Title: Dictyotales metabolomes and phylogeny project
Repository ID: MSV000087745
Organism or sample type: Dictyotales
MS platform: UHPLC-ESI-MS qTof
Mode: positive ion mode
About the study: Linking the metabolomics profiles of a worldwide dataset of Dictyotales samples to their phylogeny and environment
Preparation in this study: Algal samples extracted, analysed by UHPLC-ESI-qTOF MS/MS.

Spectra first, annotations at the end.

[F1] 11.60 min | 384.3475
83.0856:17[C6H11+] 85.0996:10 95.0862:18[C7H11+] 97.1013:23[C7H13+] 109.1012:12[C8H13+] 111.1163:10[C8H15+] 114.0918:15[C6H12NO+] 121.1025:12 125.0967:10[C8H13O+] 128.1061:11[C7H14NO+] 142.1221:10[C8H16NO+] 303.3037:14[C22H39+] 321.3052:12 321.3212:18 321.3323:15 338.3417:100[C22H44NO+] 339.3516:21 339.3675:10
[F2] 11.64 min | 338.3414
55.0548:24[C4H7+] 57.0700:52[C4H9+] 81.0694:37[C6H9+] 83.0857:56[C6H11+] 93.0693:27[C7H9+] 95.0853:58[C7H11+] 97.1011:73[C7H13+] 107.0867:33 109.1024:37 111.0800:26[C7H11O+] 111.1172:63[C8H15+] 114.0911:46[C6H12NO+] 121.1020:27[C9H13+] 128.1090:24 135.1164:30[C10H15+] 303.3069:26 321.3136:36[C22H41O+] 338.3406:100[C22H44NO+ (precursor)]
[F3] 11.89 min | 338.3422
57.0695:60[C4H9+] 81.0709:44[C6H9+] 83.0848:69[C6H11+] 95.0879:42 97.1012:92[C7H13+] 100.0771:47 109.1010:46[C8H13+] 114.0910:47[C6H12NO+] 121.1010:40[C9H13+] 125.0964:36[C8H13O+] 135.1158:33 142.1219:47[C8H16NO+] 156.1383:41[C9H18NO+] 170.1523:34 240.2379:37 321.3097:52 322.3346:39 338.3426:100[C22H44NO+ (precursor)]
[F4] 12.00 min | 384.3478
83.0870:10 84.0896:10 86.0614:8 95.0843:18 97.0646:11[C6H9O+] 97.1011:35[C7H13+] 107.0847:8[C8H11+] 109.1007:9[C8H13+] 111.0806:11[C7H11O+] 111.1169:11[C8H15+] 114.0912:9[C6H12NO+] 124.1237:8 135.1160:18[C10H15+] 303.3136:11 321.3157:17[C22H41O+] 338.3418:100[C22H44NO+] 338.3771:8 339.3441:27
[F5] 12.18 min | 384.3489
81.0692:11[C6H9+] 83.0850:15[C6H11+] 85.1003:7[C6H13+] 95.0852:9[C7H11+] 97.1005:20[C7H13+] 107.0844:8 109.1024:8 111.1167:9[C8H15+] 114.0927:7 121.1009:7[C9H13+] 128.1059:10 135.1171:7[C10H15+] 184.1768:7 303.3106:11 321.3188:24 338.3407:100[C22H44NO+] 339.3494:23 339.3715:8
[F6] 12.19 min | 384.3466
55.0556:13 57.0697:13[C4H9+] 83.0858:25[C6H11+] 95.0852:18[C7H11+] 97.0641:11[C6H9O+] 97.1007:23[C7H13+] 100.0752:12[C5H10NO+] 111.0805:14[C7H11O+] 111.1185:12 114.0938:15 142.1224:11[C8H16NO+] 163.1459:9 226.2236:8 303.3042:19[C22H39+] 321.3120:20 338.3417:100[C22H44NO+] 339.3445:26 339.3625:21
[F7] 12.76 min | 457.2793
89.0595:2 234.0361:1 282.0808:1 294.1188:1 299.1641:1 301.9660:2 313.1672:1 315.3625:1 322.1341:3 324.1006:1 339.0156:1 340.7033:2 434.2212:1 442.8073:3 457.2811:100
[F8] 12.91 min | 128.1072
45.0339:28[C2H5O+] 55.0546:79[C4H7+] 57.0568:9 57.0709:40[C4H9+] 58.0647:30[C3H8N+] 68.0480:17 69.0697:21[C5H9+] 70.0646:15[C4H8N+] 83.0844:41 84.0807:9[C5H10N+] 85.0738:16 88.0749:8[C4H10NO+] 98.0941:12 100.0677:8 100.1104:20 112.1165:8 126.0817:20 128.1062:100[C7H14NO+ (precursor)]
[F9] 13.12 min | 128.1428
53.0040:5 55.0550:13[C4H7+] 58.0650:28[C3H8N+] 58.0741:5 59.0609:3 60.0433:9 69.0694:7[C5H9+] 70.0637:6 83.0851:7[C6H11+] 84.0807:3[C5H10N+] 87.0151:2 88.0506:3 89.0441:5 98.0973:5[C6H12N+] 100.1140:6 126.0596:3 126.1281:6 128.1434:100[C8H18N+ (precursor)]
[F10] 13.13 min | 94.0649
50.0130:1 51.0232:2[C4H3+] 52.0306:5 53.0385:12[C4H5+] 54.0337:1 65.0372:1 67.0563:1 77.0383:2[C6H5+] 78.0339:4[C5H4N+] 79.0413:1 92.0525:1 94.0653:100[C6H8N+ (precursor)]
[F11] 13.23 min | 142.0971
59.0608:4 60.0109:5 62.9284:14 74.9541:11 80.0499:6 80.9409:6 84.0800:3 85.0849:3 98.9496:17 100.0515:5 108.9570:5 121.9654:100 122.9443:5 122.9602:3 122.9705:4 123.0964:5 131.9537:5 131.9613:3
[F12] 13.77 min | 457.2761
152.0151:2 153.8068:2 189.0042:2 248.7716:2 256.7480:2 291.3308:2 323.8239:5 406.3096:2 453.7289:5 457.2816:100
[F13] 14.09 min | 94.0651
47.0408:2 51.0232:6[C4H3+] 52.0312:4 53.0381:15[C4H5+] 54.0401:3 77.0382:7[C6H5+] 91.0562:6 94.0653:100[C6H8N+ (precursor)]
[F14] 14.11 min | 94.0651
53.0378:7[C4H5+] 78.0335:11[C5H4N+] 92.0479:2 94.0656:100[C6H8N+ (precursor)]
[F15] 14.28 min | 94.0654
53.0386:5[C4H5+] 55.9077:2 78.0340:13[C5H4N+] 94.0649:100[C6H8N+ (precursor)]
[F16] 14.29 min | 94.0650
47.0095:2 50.0137:4 51.0227:8[C4H3+] 53.0388:16[C4H5+] 53.0494:2 67.0531:4 82.0292:3 92.0501:7 94.0645:100[C6H8N+ (precursor)]
[F17] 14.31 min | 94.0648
44.9804:2 52.0313:5 53.0322:9 53.0389:10[C4H5+] 65.0400:3 78.0329:8[C5H4N+] 92.0479:3 94.0651:100[C6H8N+ (precursor)]
[F18] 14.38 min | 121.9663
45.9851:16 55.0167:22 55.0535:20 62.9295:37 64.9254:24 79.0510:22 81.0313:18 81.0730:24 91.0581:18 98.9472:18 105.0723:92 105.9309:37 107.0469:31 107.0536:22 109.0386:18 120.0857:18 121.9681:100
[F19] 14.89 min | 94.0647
51.0234:7[C4H3+] 53.0391:23[C4H5+] 57.0461:3 67.0541:7[C5H7+] 68.0568:3 78.0341:14[C5H4N+] 94.0644:100[C6H8N+ (precursor)]
[F20] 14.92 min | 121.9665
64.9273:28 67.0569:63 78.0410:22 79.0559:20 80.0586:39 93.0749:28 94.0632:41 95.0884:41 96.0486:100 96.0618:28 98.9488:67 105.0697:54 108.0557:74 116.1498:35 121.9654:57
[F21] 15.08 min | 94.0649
51.0229:4[C4H3+] 53.0371:7 78.0337:19[C5H4N+] 79.0398:3 94.0651:100[C6H8N+ (precursor)]
[F22] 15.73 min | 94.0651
51.0224:14[C4H3+] 52.0316:10 53.0128:3 53.0320:9 53.0389:20[C4H5+] 54.0403:5 55.0384:5 57.0321:18 67.0422:4 67.0531:3 77.0394:4[C6H5+] 78.0332:22[C5H4N+] 79.0357:3 80.0476:9 84.0726:4 92.0487:3 94.0650:100[C6H8N+ (precursor)]
[F23] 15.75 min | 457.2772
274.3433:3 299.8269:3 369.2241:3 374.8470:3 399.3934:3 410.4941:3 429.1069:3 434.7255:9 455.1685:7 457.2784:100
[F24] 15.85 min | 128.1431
53.0383:5[C4H5+] 55.0543:16[C4H7+] 58.0655:15[C3H8N+] 59.0605:10 60.0435:10 69.0697:17[C5H9+] 70.0645:18[C4H8N+] 72.0442:3 73.0401:3 83.0679:12 83.0833:11 84.0814:8[C5H10N+] 85.0757:3 86.0967:5[C5H12N+] 88.0751:8 100.0738:5 100.1141:4 128.1443:100[C8H18N+ (precursor)]

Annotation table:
F1 (384.3475): Likely formula C23H45NO3 ([M+H]+, ion C23H46NO3+).
F2 (338.3414): Ion formula C22H44NO+; adduct and structure open. Possibly formed in the source.
F3 (338.3422): Ion formula C22H44NO+; adduct and structure open.
F4 (384.3478): Ion formula C23H46NO3+; adduct and structure open.
F5 (384.3489): Likely formula C23H45NO3 ([M+H]+, ion C23H46NO3+).
F6 (384.3466): Likely formula C23H45NO3 ([M+H]+, ion C23H46NO3+).
Candidates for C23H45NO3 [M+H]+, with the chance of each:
- 23-amino-23-oxotricosanoic acid, NC(=O)CCCCCCCCCCCCCCCCCCCCCC(=O)O 0.14
- none of these 0.86
F7 (457.2793): Unassigned.
F8 (128.1072): Ion formula C7H14NO+; adduct and structure open.
Candidates, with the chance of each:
- 2-Aminoheptanoic acid, CCCCCC(N)C(=O)O as [M+H-H2O]+ 0.28
- 3-pentan-2-ylaziridin-2-one, CCCC(C)C1NC1=O as [M+H]+ 0.08
- N-Cyclohexylformamide, O=CNC1CCCCC1 as [M+H]+ 0.04
- none of these 0.60
F9 (128.1428): Likely formula C8H17N ([M+H]+, ion C8H18N+).
F10 (94.0649): Ion formula C6H8N+; adduct and structure open. Class: Pyridines and derivatives.
F11 (142.0971): No annotation.
F12 (457.2761): Not annotated.
F13 (94.0651): Ion formula C6H8N+; adduct and structure open.
F14 (94.0651): Ion formula C6H8N+; adduct and structure open.
F15 (94.0654): Ion formula C6H8N+; adduct and structure open.
F16 (94.0650): Ion formula C6H8N+; adduct and structure open.
F17 (94.0648): Ion formula C6H8N+; adduct and structure open.
F18 (121.9663): No annotation.
F19 (94.0647): Ion formula C6H8N+; adduct and structure open. Class: Pyridines and derivatives.
F20 (121.9665): No confident match or formula.
F21 (94.0649): Ion formula C6H8N+; adduct and structure open.
F22 (94.0651): Ion formula C6H8N+; adduct and structure open. Class: Pyridines and derivatives.
F23 (457.2772): No confident match or formula.
F24 (128.1431): Likely formula C8H17N ([M+H]+, ion C8H18N+).
